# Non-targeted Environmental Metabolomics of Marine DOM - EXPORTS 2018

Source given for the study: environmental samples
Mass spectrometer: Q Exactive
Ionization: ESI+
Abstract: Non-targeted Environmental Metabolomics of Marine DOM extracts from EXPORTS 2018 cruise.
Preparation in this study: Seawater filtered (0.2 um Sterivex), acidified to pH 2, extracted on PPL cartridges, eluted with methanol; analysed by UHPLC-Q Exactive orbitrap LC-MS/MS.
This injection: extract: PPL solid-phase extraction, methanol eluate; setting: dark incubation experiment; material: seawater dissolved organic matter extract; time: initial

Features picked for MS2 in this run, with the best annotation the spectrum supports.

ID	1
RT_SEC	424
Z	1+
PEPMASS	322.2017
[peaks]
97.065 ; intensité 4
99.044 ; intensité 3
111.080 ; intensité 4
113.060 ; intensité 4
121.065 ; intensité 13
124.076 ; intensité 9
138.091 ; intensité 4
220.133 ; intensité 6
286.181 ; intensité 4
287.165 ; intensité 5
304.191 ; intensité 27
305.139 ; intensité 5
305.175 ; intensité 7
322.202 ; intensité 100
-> Composition C18H28NO4+; not identified further. (p = 1.00).
Assigned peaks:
  m/z 97.065 C6H9O+
  m/z 99.044 C5H7O2+
  m/z 111.080 C7H11O+
  m/z 113.060 C6H9O2+
  m/z 121.065 C8H9O+
  m/z 124.076 C7H10NO+
  m/z 138.091 C8H12NO+
  m/z 220.133 C13H18NO2+
  m/z 286.181 C18H24NO2+
  m/z 287.165 C18H23O3+
  m/z 304.191 C18H26NO3+
  m/z 305.175 C18H25O4+
  m/z 322.202 precursor

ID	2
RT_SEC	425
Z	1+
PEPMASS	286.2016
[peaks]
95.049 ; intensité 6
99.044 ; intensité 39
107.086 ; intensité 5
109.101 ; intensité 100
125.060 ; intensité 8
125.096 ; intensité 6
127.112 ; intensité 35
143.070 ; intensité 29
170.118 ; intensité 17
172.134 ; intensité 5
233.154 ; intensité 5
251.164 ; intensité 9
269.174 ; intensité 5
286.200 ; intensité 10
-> Composition C15H28NO4+; not identified further. (p = 1.00).
Assigned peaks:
  m/z 95.049 C6H7O+
  m/z 99.044 C5H7O2+
  m/z 107.086 C8H11+
  m/z 109.101 C8H13+
  m/z 125.060 C7H9O2+
  m/z 125.096 C8H13O+
  m/z 127.112 C8H15O+
  m/z 143.070 C7H11O3+
  m/z 170.118 C9H16NO2+
  m/z 172.134 C9H18NO2+
  m/z 233.154 C15H21O2+
  m/z 251.164 C15H23O3+
  m/z 269.174 C15H25O4+
  m/z 286.200 precursor

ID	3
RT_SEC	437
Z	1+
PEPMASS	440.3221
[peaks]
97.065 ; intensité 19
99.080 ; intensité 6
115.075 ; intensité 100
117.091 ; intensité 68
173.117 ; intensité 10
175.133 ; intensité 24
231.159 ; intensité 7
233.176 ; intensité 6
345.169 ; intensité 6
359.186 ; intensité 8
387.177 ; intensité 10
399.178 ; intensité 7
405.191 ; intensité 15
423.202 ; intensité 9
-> Likely formula C21H42O8 ([M+NH4]+, ion C21H46NO8+). Class: Organooxygen compounds. (p = 0.94).
Assigned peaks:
  m/z 97.065 C6H9O+
  m/z 99.080 C6H11O+
  m/z 115.075 C6H11O2+
  m/z 117.091 C6H13O2+
  m/z 173.117 C9H17O3+
  m/z 175.133 C9H19O3+
  m/z 231.159 C12H23O4+
  m/z 233.176 C12H25O4+

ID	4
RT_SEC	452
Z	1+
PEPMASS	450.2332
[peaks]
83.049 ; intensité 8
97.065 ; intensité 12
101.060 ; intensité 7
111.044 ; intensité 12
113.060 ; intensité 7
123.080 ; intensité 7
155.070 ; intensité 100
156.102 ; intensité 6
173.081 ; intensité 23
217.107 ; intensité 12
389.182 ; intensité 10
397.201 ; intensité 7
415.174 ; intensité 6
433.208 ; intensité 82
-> Composition C20H36NO10+; not identified further. Class: Carboxylic acids and derivatives. (p = 0.99).
Assigned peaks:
  m/z 83.049 C5H7O+
  m/z 97.065 C6H9O+
  m/z 101.060 C5H9O2+
  m/z 111.044 C6H7O2+
  m/z 113.060 C6H9O2+
  m/z 155.070 C8H11O3+
  m/z 156.102 C8H14NO2+
  m/z 173.081 C8H13O4+
  m/z 217.107 C10H17O5+
  m/z 389.182 C18H29O9+
  m/z 433.208 C20H33O10+

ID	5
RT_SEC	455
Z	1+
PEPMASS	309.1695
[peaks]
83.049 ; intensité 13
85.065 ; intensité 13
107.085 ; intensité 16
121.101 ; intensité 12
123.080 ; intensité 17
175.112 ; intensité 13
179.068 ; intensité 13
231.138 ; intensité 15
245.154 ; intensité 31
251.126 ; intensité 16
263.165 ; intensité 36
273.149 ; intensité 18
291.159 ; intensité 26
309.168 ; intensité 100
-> No annotation.

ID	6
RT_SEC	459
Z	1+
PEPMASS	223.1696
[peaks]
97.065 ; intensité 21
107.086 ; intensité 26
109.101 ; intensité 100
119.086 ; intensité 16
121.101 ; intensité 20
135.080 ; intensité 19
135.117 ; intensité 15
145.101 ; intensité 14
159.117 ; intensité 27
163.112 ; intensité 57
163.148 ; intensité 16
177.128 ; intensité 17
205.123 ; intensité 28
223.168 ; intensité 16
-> Composition C14H23O2+; not identified further. (p = 1.00).
Assigned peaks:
  m/z 97.065 C6H9O+
  m/z 107.086 C8H11+
  m/z 109.101 C8H13+
  m/z 119.086 C9H11+
  m/z 121.101 C9H13+
  m/z 135.080 C9H11O+
  m/z 135.117 C10H15+
  m/z 145.101 C11H13+
  m/z 159.117 C12H15+
  m/z 163.112 C11H15O+
  m/z 163.148 C12H19+
  m/z 177.128 C12H17O+
  m/z 223.168 precursor

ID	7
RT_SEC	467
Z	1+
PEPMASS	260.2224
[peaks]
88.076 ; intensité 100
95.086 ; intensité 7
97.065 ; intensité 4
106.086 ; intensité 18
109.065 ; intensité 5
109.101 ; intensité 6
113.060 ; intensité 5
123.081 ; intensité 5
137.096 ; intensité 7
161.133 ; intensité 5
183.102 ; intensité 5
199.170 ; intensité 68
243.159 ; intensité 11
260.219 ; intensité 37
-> Likely formula C14H29NO3 ([M+H]+, ion C14H30NO3+). Class: Fatty Acyls. (p = 0.94).
Assigned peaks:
  m/z 88.076 C4H10NO+
  m/z 95.086 C7H11+
  m/z 97.065 C6H9O+
  m/z 106.086 C4H12NO2+
  m/z 109.065 C7H9O+
  m/z 109.101 C8H13+
  m/z 113.060 C6H9O2+
  m/z 137.096 C9H13O+
  m/z 161.133 C12H17+
  m/z 199.170 C12H23O2+
Ranked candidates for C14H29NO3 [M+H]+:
  N,N-bis(2-hydroxyethyl)decanamide, CCCCCCCCCC(=O)N(CCO)CCO (0.37)
  2-(2-hydroxyethylamino)ethyl decanoate, CCCCCCCCCC(=O)OCCNCCO (0.08)
  other (0.55)

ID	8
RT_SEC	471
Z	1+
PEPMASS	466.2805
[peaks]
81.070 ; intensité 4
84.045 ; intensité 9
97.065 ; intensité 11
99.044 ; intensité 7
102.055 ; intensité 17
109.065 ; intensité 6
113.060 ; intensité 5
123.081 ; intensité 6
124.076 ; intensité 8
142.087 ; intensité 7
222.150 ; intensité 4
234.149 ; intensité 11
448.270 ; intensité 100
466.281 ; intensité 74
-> Composition C25H40NO7+; not identified further. (p = 1.00).
Assigned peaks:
  m/z 81.070 C6H9+
  m/z 84.045 C4H6NO+
  m/z 97.065 C6H9O+
  m/z 99.044 C5H7O2+
  m/z 102.055 C4H8NO2+
  m/z 109.065 C7H9O+
  m/z 113.060 C6H9O2+
  m/z 124.076 C7H10NO+
  m/z 142.087 C7H12NO2+
  m/z 222.150 C13H20NO2+
  m/z 234.149 C14H20NO2+
  m/z 448.270 C25H38NO6+
  m/z 466.281 precursor

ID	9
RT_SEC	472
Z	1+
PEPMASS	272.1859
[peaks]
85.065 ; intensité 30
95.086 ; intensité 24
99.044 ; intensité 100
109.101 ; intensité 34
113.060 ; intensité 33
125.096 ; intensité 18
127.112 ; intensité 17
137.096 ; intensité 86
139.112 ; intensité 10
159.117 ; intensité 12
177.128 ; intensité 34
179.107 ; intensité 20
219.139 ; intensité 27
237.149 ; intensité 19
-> Composition C14H26NO4+; not identified further. (p = 1.00).
Assigned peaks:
  m/z 85.065 C5H9O+
  m/z 95.086 C7H11+
  m/z 99.044 C5H7O2+
  m/z 109.101 C8H13+
  m/z 113.060 C6H9O2+
  m/z 125.096 C8H13O+
  m/z 127.112 C8H15O+
  m/z 137.096 C9H13O+
  m/z 139.112 C9H15O+
  m/z 159.117 C12H15+
  m/z 177.128 C12H17O+
  m/z 179.107 C11H15O2+
  m/z 219.139 C14H19O2+
  m/z 237.149 C14H21O3+

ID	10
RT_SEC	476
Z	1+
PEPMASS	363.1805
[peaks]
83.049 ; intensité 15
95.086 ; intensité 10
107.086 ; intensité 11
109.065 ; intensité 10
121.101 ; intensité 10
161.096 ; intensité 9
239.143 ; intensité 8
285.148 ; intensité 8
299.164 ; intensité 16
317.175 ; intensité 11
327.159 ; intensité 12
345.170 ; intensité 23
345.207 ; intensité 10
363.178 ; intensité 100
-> Not annotated.

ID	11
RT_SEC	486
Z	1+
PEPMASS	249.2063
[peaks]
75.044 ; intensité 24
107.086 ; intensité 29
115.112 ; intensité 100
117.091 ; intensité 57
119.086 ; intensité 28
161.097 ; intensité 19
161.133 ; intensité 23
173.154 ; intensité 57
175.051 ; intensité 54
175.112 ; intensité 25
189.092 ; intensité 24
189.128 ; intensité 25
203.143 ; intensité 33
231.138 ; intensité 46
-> Likely formula C13H28O4 ([M+H]+, ion C13H29O4+). Class: Organooxygen compounds. (p = 0.95).
Assigned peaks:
  m/z 75.044 C3H7O2+
  m/z 107.086 C8H11+
  m/z 115.112 C7H15O+
  m/z 117.091 C6H13O2+
  m/z 119.086 C9H11+
  m/z 161.133 C12H17+
  m/z 173.154 C10H21O2+

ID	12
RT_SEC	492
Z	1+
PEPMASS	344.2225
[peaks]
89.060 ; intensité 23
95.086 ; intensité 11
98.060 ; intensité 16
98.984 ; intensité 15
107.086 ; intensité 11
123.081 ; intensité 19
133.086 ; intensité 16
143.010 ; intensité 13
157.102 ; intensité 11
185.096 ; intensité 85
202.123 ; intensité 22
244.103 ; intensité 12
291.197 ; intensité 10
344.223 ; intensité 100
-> Composition C21H30NO3+; not identified further. (p = 0.99).
Assigned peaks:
  m/z 95.086 C7H11+
  m/z 98.060 C5H8NO+
  m/z 107.086 C8H11+
  m/z 157.102 C12H13+
  m/z 185.096 C13H13O+
  m/z 202.123 C13H16NO+
  m/z 291.197 C18H27O3+
  m/z 344.223 precursor

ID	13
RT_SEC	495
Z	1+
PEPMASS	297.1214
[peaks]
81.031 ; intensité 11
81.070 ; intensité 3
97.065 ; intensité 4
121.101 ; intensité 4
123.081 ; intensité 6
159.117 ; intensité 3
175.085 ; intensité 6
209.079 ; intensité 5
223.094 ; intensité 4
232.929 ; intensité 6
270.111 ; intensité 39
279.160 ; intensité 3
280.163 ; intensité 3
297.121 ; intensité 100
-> Likely formula C15H18N2O3 ([M+Na]+, ion C15H18N2NaO3+). (p = 0.93).
Assigned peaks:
  m/z 81.031 C3H6NaO+
  m/z 81.070 C6H9+
  m/z 97.065 C6H9O+
  m/z 121.101 C9H13+
  m/z 159.117 C12H15+
  m/z 175.085 C8H12N2NaO+
  m/z 270.111 C14H17NNaO3+
  m/z 297.121 precursor

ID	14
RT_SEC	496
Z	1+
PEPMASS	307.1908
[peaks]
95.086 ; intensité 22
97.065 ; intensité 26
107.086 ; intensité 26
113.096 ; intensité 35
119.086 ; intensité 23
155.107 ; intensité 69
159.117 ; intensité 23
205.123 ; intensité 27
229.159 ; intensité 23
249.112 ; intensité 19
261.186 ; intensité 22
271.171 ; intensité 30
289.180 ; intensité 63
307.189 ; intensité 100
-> No annotation.

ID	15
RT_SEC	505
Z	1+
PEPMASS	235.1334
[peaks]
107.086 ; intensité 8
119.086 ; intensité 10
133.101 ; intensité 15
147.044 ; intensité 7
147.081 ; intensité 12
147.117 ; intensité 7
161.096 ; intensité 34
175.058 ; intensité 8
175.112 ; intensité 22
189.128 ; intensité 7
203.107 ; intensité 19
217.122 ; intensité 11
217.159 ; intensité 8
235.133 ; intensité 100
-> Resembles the [M+H]+ spectrum of Eremofortin B (C=C(C)C1CC2(C)C(=CC1=O)C1OC1C(O)C2C, m/z 249.1485); the precursor differs by -CH2. (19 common, 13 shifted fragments) That gives C14H18O3 ([M+H]+). Treat the relationship as a lead only.
Assigned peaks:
  m/z 107.086 C8H11+
  m/z 119.086 C9H11+
  m/z 133.101 C10H13+
  m/z 147.081 C10H11O+
  m/z 147.117 C11H15+
  m/z 161.096 C11H13O+
  m/z 175.112 C12H15O+
  m/z 189.128 C13H17O+
  m/z 217.122 C14H17O2+
  m/z 235.133 precursor

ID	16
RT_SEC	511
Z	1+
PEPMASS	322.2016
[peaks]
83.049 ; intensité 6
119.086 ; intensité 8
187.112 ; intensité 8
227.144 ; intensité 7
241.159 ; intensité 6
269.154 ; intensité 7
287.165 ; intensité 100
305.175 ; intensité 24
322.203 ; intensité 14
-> Likely formula C18H24O4 ([M+NH4]+, ion C18H28NO4+). (p = 0.99).
Assigned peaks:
  m/z 83.049 C5H7O+
  m/z 119.086 C9H11+
  m/z 187.112 C13H15O+
  m/z 227.144 C16H19O+
  m/z 241.159 C17H21O+
  m/z 269.154 C18H21O2+
  m/z 287.165 C18H23O3+
  m/z 305.175 C18H25O4+
  m/z 322.203 precursor
Ranked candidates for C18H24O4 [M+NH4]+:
  CC1=CC(=O)C(C)(CCC(=O)O)C2C3CC4CC12CC4(C)O3 (0.14)
  CC(C=CC1(O)C(C)=C(C2CC2)C(=O)CC1(C)C)=CC(=O)O (0.13)
  C=CCC1=C(C)C(O)(C=CC(C)=CC(=O)O)C(C)(C)CC1=O (0.06)
  CC12CCC34CC3(CC(=O)O)C(=O)CCC4C1(C)CCC2=O (0.06)
  other (0.61)

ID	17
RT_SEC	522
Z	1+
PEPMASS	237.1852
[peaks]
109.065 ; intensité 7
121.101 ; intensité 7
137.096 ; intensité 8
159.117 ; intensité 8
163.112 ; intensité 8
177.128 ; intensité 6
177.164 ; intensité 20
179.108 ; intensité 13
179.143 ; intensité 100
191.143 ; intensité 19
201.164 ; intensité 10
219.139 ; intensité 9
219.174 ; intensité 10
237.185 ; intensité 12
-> Composition C15H25O2+; not identified further. (p = 1.00).
Assigned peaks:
  m/z 109.065 C7H9O+
  m/z 121.101 C9H13+
  m/z 137.096 C9H13O+
  m/z 159.117 C12H15+
  m/z 163.112 C11H15O+
  m/z 177.128 C12H17O+
  m/z 177.164 C13H21+
  m/z 179.143 C12H19O+
  m/z 191.143 C13H19O+
  m/z 201.164 C15H21+
  m/z 219.174 C15H23O+
  m/z 237.185 precursor

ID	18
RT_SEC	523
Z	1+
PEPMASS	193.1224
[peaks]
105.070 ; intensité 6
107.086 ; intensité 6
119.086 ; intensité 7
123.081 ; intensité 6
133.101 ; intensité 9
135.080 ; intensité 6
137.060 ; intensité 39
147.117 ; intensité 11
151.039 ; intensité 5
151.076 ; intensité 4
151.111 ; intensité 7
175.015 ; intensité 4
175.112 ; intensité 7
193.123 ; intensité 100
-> Composition C12H17O2+; not identified further. (p = 1.00).
Assigned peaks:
  m/z 105.070 C8H9+
  m/z 107.086 C8H11+
  m/z 119.086 C9H11+
  m/z 133.101 C10H13+
  m/z 135.080 C9H11O+
  m/z 137.060 C8H9O2+
  m/z 147.117 C11H15+
  m/z 151.076 C9H11O2+
  m/z 151.111 C10H15O+
  m/z 175.112 C12H15O+
  m/z 193.123 precursor

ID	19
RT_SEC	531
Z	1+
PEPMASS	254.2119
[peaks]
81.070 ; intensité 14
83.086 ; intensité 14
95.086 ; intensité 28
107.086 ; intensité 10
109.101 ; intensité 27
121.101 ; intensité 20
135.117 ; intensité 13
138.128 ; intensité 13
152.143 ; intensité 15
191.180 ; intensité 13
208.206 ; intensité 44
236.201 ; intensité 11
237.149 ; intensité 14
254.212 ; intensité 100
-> Composition C15H28NO2+; not identified further. (p = 0.99).
Assigned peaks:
  m/z 81.070 C6H9+
  m/z 83.086 C6H11+
  m/z 95.086 C7H11+
  m/z 107.086 C8H11+
  m/z 109.101 C8H13+
  m/z 121.101 C9H13+
  m/z 135.117 C10H15+
  m/z 138.128 C9H16N+
  m/z 152.143 C10H18N+
  m/z 191.180 C14H23+
  m/z 208.206 C14H26N+
  m/z 236.201 C15H26NO+
  m/z 254.212 precursor

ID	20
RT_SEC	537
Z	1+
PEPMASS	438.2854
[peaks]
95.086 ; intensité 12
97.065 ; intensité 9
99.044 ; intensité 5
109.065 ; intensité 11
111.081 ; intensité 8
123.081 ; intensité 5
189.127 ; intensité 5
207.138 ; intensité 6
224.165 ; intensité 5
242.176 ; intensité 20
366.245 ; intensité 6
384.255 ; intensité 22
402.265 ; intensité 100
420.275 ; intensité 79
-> Composition C24H40NO6+; not identified further. (p = 1.00).
Assigned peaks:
  m/z 95.086 C7H11+
  m/z 97.065 C6H9O+
  m/z 99.044 C5H7O2+
  m/z 109.065 C7H9O+
  m/z 111.081 C7H11O+
  m/z 189.127 C13H17O+
  m/z 207.138 C13H19O2+
  m/z 224.165 C13H22NO2+
  m/z 242.176 C13H24NO3+
  m/z 402.265 C24H36NO4+
  m/z 420.275 C24H38NO5+
